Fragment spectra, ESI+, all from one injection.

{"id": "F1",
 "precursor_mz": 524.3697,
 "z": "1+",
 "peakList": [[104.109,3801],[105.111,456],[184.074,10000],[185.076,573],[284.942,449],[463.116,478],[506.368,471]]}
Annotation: Fragments are those of a lysophosphatidylcholine. Mass fits LPC 18:0, C26H54NO7P, as [M+H]+. It comes off at 436 s.
Assigned peaks: 184.074 C5H15NO4P+

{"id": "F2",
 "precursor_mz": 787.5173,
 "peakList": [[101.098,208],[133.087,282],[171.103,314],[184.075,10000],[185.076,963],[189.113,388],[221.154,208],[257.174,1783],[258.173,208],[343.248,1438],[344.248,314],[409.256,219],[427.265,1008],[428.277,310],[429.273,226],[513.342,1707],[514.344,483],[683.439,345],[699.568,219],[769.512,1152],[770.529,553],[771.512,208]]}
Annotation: Unknown. It comes off at 484 s.

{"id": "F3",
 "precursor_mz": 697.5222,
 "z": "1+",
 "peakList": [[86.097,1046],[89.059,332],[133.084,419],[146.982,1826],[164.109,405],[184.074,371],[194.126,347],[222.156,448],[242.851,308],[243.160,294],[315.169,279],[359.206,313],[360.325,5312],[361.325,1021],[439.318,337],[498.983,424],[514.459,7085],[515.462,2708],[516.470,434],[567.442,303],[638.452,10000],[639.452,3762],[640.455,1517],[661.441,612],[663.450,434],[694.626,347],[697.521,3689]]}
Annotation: Likely formula C37H75N2O6P ([M+Na]+, ion C37H75N2NaO6P+). Class: Sphingolipids. Confidence 0.90. It comes off at 551 s.
Assigned peaks: 86.097 C5H12N+ | 146.982 C2H5NaO4P+ | 360.325 C22H43NNaO+ | 638.452 C34H66NNaO6P+ (loss of C3H9N) | 697.521 C37H75N2NaO6P+ (precursor)

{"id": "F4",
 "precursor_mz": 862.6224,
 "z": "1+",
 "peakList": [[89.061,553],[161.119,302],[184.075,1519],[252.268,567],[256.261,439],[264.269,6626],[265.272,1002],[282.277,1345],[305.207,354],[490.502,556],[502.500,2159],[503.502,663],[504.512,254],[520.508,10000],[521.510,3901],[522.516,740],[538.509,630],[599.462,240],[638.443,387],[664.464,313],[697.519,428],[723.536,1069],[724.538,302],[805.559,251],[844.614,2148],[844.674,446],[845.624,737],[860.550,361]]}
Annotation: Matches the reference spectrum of Hex2Cer 18:1;O2/16:0: C46H87NO13, ion [M+H]+. Class: dihexosylceramide. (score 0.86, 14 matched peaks). It comes off at 566 s.
Assigned peaks: 264.269 C18H34N+ | 502.500 C34H64NO+ | 844.614 C46H86NO12+ (loss of H2O)

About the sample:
Organism or sample type: Homo sapiens
Instrument: maXis
Preparation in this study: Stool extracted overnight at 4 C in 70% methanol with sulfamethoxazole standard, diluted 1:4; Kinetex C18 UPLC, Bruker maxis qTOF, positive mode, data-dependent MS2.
Sample: material: blood serum; clinical group: inflammatory bowel disease
Project: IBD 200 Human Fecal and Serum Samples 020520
